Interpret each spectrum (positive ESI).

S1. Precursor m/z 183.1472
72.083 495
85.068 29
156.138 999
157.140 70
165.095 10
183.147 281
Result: Likely formula C10H18N2O ([M+H]+, ion C10H19N2O+). Estimated probability 0.99. Retention time: 2.8 min.
Ranked candidates: N-(1-cyano-2-methylpropyl)-3-methylbutanamide, CC(C)CC(=O)NC(C#N)C(C)C as [M+H]+, p=0.08; Valrocemide, CCCC(CCC)C(=O)NCC(N)=O as [M+H-H2O]+, p=0.04; N-(1-cyano-2-methylpropyl)-2,2-dimethylpropanamide, CC(C)C(C#N)NC(=O)C(C)(C)C as [M+H]+, p=0.04; none of these, p=0.84
Peaks: 156.138 = C9H18NO+

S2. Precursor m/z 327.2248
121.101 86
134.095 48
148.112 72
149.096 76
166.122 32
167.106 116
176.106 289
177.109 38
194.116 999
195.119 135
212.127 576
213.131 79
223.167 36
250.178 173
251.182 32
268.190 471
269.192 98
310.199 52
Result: Likely formula C17H27NO4 ([M+NH4]+, ion C17H31N2O4+). Estimated probability 0.98. Retention time: 2.8 min.
Peaks: 310.199 = C17H28NO4+; 268.190 = C15H26NO3+; 250.178 = C15H24NO2+; 212.127 = C11H18NO3+; 194.116 = C11H16NO2+; 176.106 = C11H14NO+; 167.106 = C10H15O2+; 149.096 = C10H13O+; 148.112 = C10H14N+; 134.095 = C9H12N+; 121.101 = C9H13+

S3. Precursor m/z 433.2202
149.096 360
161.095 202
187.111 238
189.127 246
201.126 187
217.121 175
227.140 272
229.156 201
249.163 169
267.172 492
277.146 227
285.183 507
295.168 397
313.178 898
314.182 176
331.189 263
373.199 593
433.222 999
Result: Likely formula C24H32O7 ([M+H]+, ion C24H33O7+). Class: Prenol lipids. Estimated probability 0.90. Retention time: 2.9 min.
Peaks: 433.222 = precursor; 373.199 = C22H29O5+; 331.189 = C20H27O4+; 313.178 = C20H25O3+; 295.168 = C20H23O2+; 285.183 = C19H25O2+; 277.146 = C16H21O4+; 267.172 = C19H23O+; 249.163 = C19H21+; 229.156 = C16H21O+; 227.140 = C16H19O+; 217.121 = C14H17O2+; 201.126 = C14H17O+; 189.127 = C13H17O+; 187.111 = C13H15O+; 161.095 = C11H13O+; 149.096 = C10H13O+

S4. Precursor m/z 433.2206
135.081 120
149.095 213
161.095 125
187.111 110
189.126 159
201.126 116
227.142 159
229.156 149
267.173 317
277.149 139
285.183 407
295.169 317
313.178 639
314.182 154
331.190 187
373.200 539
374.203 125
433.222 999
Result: Likely formula C24H32O7 ([M+H]+, ion C24H33O7+). Class: Prenol lipids. Estimated probability 0.90. Retention time: 3.1 min.
Peaks: 433.222 = precursor; 373.200 = C22H29O5+; 331.190 = C20H27O4+; 313.178 = C20H25O3+; 295.169 = C20H23O2+; 285.183 = C19H25O2+; 267.173 = C19H23O+; 229.156 = C16H21O+; 227.142 = C16H19O+; 201.126 = C14H17O+; 189.126 = C13H17O+; 187.111 = C13H15O+; 161.095 = C11H13O+; 149.095 = C10H13O+; 135.081 = C9H11O+

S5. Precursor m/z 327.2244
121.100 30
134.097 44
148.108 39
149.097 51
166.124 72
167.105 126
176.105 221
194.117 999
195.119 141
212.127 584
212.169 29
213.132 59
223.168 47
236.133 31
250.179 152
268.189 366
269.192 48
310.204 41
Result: Likely formula C17H27NO4 ([M+NH4]+, ion C17H31N2O4+). Estimated probability 0.97. Retention time: 2.8 min.
Peaks: 310.204 = C17H28NO4+; 268.189 = C15H26NO3+; 250.179 = C15H24NO2+; 223.168 = C14H23O2+; 212.127 = C11H18NO3+; 194.117 = C11H16NO2+; 167.105 = C10H15O2+; 149.097 = C10H13O+; 134.097 = C9H12N+

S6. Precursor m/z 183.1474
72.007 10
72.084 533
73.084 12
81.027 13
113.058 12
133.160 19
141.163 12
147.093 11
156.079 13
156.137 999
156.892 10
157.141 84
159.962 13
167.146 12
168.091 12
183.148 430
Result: Likely formula C10H18N2O ([M+H]+, ion C10H19N2O+). Estimated probability 0.99. Retention time: 3.1 min.
Ranked candidates: N-(1-cyano-2-methylpropyl)-3-methylbutanamide, CC(C)CC(=O)NC(C#N)C(C)C as [M+H]+, p=0.08; Valrocemide, CCCC(CCC)C(=O)NCC(N)=O as [M+H-H2O]+, p=0.04; N-(1-cyano-2-methylpropyl)-2,2-dimethylpropanamide, CC(C)C(C#N)NC(=O)C(C)(C)C as [M+H]+, p=0.04; none of these, p=0.84
Peaks: 183.148 = precursor; 156.137 = C9H18NO+

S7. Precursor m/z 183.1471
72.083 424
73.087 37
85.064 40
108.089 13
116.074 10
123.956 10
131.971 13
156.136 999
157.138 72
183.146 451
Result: Likely formula C10H18N2O ([M+H]+, ion C10H19N2O+). Estimated probability 0.99. Retention time: 3.5 min.
Ranked candidates: N-(1-cyano-2-methylpropyl)-3-methylbutanamide, CC(C)CC(=O)NC(C#N)C(C)C as [M+H]+, p=0.08; Valrocemide, CCCC(CCC)C(=O)NCC(N)=O as [M+H-H2O]+, p=0.04; N-(1-cyano-2-methylpropyl)-2,2-dimethylpropanamide, CC(C)C(C#N)NC(=O)C(C)(C)C as [M+H]+, p=0.04; none of these, p=0.84
Peaks: 156.136 = C9H18NO+

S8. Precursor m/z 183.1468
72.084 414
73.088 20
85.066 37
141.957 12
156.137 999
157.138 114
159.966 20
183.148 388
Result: Likely formula C10H18N2O ([M+H]+, ion C10H19N2O+). Estimated probability 0.99. Retention time: 2.9 min.
Ranked candidates: N-(1-cyano-2-methylpropyl)-3-methylbutanamide, CC(C)CC(=O)NC(C#N)C(C)C as [M+H]+, p=0.08; Valrocemide, CCCC(CCC)C(=O)NCC(N)=O as [M+H-H2O]+, p=0.04; N-(1-cyano-2-methylpropyl)-2,2-dimethylpropanamide, CC(C)C(C#N)NC(=O)C(C)(C)C as [M+H]+, p=0.04; none of these, p=0.84
Peaks: 183.148 = precursor; 156.137 = C9H18NO+

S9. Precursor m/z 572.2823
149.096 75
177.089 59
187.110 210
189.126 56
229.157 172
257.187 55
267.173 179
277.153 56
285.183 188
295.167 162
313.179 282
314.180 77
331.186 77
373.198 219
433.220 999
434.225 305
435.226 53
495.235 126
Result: Likely formula C31H38O9 ([M+NH4]+, ion C31H42NO9+). Estimated probability 0.99. Retention time: 3.3 min.
Peaks: 495.235 = C29H35O7+; 433.220 = C24H33O7+; 373.198 = C22H29O5+; 331.186 = C20H27O4+; 313.179 = C20H25O3+; 295.167 = C20H23O2+; 285.183 = C19H25O2+; 267.173 = C19H23O+; 257.187 = C18H25O+; 229.157 = C16H21O+; 189.126 = C13H17O+; 187.110 = C13H15O+; 177.089 = C11H13O2+; 149.096 = C10H13O+

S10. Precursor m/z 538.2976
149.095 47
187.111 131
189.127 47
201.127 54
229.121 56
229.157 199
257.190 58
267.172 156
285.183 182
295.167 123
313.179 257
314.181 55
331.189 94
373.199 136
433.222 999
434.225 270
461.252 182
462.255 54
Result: Likely formula C28H40O9 ([M+NH4]+, ion C28H44NO9+). Estimated probability 0.99. Retention time: 2.8 min.
Peaks: 461.252 = C26H37O7+; 433.222 = C24H33O7+; 373.199 = C22H29O5+; 331.189 = C20H27O4+; 313.179 = C20H25O3+; 295.167 = C20H23O2+; 285.183 = C19H25O2+; 267.172 = C19H23O+; 257.190 = C18H25O+; 229.157 = C16H21O+; 229.121 = C15H17O2+; 201.127 = C14H17O+; 189.127 = C13H17O+; 187.111 = C13H15O+; 149.095 = C10H13O+

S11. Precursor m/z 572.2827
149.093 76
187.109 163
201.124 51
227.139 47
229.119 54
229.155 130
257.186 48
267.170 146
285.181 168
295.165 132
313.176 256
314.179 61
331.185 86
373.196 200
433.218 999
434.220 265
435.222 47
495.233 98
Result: Likely formula C31H38O9 ([M+NH4]+, ion C31H42NO9+). Estimated probability 0.99. Retention time: 3.5 min.
Peaks: 495.233 = C29H35O7+; 433.218 = C24H33O7+; 373.196 = C22H29O5+; 313.176 = C20H25O3+; 285.181 = C19H25O2+; 229.119 = C15H17O2+

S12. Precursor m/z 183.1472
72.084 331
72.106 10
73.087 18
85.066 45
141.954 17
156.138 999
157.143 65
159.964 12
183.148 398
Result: Likely formula C10H18N2O ([M+H]+, ion C10H19N2O+). Estimated probability 0.99. Retention time: 2.8 min.
Peaks: 183.148 = precursor; 156.138 = C9H18NO+; 85.066 = C5H9O+

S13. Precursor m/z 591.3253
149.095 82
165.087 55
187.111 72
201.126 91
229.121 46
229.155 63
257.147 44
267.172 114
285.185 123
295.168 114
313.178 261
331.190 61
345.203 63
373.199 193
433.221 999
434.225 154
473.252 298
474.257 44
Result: The ion is C31H47N2O9+. Another ion of the same compound would help confirm this. Estimated probability 0.94. Retention time: 3.0 min.
Peaks: 331.190 = C20H27O4+; 285.185 = C19H25O2+; 257.147 = C12H21N2O4+; 229.155 = C11H21N2O3+; 229.121 = C15H17O2+; 201.126 = C14H17O+; 187.111 = C13H15O+; 165.087 = C5H13N2O4+; 149.095 = C10H13O+

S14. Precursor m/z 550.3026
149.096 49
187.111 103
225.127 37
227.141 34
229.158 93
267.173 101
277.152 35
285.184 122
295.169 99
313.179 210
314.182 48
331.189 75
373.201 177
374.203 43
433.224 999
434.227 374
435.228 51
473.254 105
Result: The ion is C29H44NO9+. Class: Prenol lipids. Estimated probability 1.00. Retention time: 2.9 min.
Peaks: 473.254 = C27H37O7+; 373.201 = C22H29O5+; 331.189 = C20H27O4+; 313.179 = C20H25O3+; 295.169 = C20H23O2+; 285.184 = C19H25O2+; 267.173 = C19H23O+; 229.158 = C16H21O+; 187.111 = C13H15O+; 149.096 = C10H13O+

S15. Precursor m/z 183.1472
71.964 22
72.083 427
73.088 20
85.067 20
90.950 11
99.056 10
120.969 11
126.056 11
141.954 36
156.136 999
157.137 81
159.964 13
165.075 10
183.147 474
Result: Likely formula C10H18N2O ([M+H]+, ion C10H19N2O+). Estimated probability 0.99. Retention time: 3.5 min.
Ranked candidates: N-(1-cyano-2-methylpropyl)-3-methylbutanamide, CC(C)CC(=O)NC(C#N)C(C)C as [M+H]+, p=0.08; Valrocemide, CCCC(CCC)C(=O)NCC(N)=O as [M+H-H2O]+, p=0.04; N-(1-cyano-2-methylpropyl)-2,2-dimethylpropanamide, CC(C)C(C#N)NC(=O)C(C)(C)C as [M+H]+, p=0.04; none of these, p=0.84
Peaks: 183.147 = precursor; 156.136 = C9H18NO+

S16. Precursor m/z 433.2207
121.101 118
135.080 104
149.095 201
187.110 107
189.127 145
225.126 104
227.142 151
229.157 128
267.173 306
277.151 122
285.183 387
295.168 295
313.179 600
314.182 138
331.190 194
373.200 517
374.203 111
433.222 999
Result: Likely formula C24H32O7 ([M+H]+, ion C24H33O7+). Class: Prenol lipids. Estimated probability 0.90. Retention time: 3.1 min.
Peaks: 433.222 = precursor; 373.200 = C22H29O5+; 331.190 = C20H27O4+; 313.179 = C20H25O3+; 295.168 = C20H23O2+; 285.183 = C19H25O2+; 267.173 = C19H23O+; 229.157 = C16H21O+; 227.142 = C16H19O+; 225.126 = C16H17O+; 189.127 = C13H17O+; 187.110 = C13H15O+; 149.095 = C10H13O+; 135.080 = C9H11O+; 121.101 = C9H13+

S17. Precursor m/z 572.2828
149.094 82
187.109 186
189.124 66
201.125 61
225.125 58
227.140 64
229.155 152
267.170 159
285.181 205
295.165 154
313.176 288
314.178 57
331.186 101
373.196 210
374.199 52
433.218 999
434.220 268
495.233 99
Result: Likely formula C31H38O9 ([M+NH4]+, ion C31H42NO9+). Estimated probability 0.99. Retention time: 3.5 min.
Peaks: 495.233 = C29H35O7+; 433.218 = C24H33O7+; 373.196 = C22H29O5+; 331.186 = C20H27O4+; 313.176 = C20H25O3+; 285.181 = C19H25O2+; 225.125 = C16H17O+; 201.125 = C14H17O+; 187.109 = C13H15O+

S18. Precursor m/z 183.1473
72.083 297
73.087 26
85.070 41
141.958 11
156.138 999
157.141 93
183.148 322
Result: Likely formula C10H18N2O ([M+H]+, ion C10H19N2O+). Estimated probability 0.99. Retention time: 2.7 min.
Ranked candidates: N-(1-cyano-2-methylpropyl)-3-methylbutanamide, CC(C)CC(=O)NC(C#N)C(C)C as [M+H]+, p=0.08; Valrocemide, CCCC(CCC)C(=O)NCC(N)=O as [M+H-H2O]+, p=0.04; N-(1-cyano-2-methylpropyl)-2,2-dimethylpropanamide, CC(C)C(C#N)NC(=O)C(C)(C)C as [M+H]+, p=0.04; none of these, p=0.84
Peaks: 183.148 = precursor; 156.138 = C9H18NO+

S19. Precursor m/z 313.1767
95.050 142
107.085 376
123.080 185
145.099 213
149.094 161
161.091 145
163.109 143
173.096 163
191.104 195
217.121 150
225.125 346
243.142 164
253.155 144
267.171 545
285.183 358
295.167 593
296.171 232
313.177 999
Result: The ion is C20H25O3+. May be an in-source fragment. Estimated probability 0.92. Retention time: 3.3 min.
Peaks: 313.177 = precursor; 295.167 = C20H23O2+; 285.183 = C19H25O2+; 267.171 = C19H23O+; 253.155 = C18H21O+; 225.125 = C16H17O+; 217.121 = C14H17O2+; 191.104 = C12H15O2+; 173.096 = C12H13O+; 149.094 = C10H13O+; 145.099 = C11H13+; 123.080 = C8H11O+; 107.085 = C8H11+; 95.050 = C6H7O+

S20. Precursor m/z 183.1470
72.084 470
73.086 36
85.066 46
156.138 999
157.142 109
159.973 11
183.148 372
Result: Likely formula C10H18N2O ([M+H]+, ion C10H19N2O+). Estimated probability 0.99. Retention time: 2.9 min.
Ranked candidates: N-(1-cyano-2-methylpropyl)-3-methylbutanamide, CC(C)CC(=O)NC(C#N)C(C)C as [M+H]+, p=0.08; Valrocemide, CCCC(CCC)C(=O)NCC(N)=O as [M+H-H2O]+, p=0.04; N-(1-cyano-2-methylpropyl)-2,2-dimethylpropanamide, CC(C)C(C#N)NC(=O)C(C)(C)C as [M+H]+, p=0.04; none of these, p=0.84
Peaks: 183.148 = precursor; 156.138 = C9H18NO+; 85.066 = C5H9O+

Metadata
Source given for the study: eudicotyledons
Instrument: Maxis II q-TOF
Preparation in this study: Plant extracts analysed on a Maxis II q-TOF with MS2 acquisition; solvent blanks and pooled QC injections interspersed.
Sample: material: stem
Study: Various plant parts
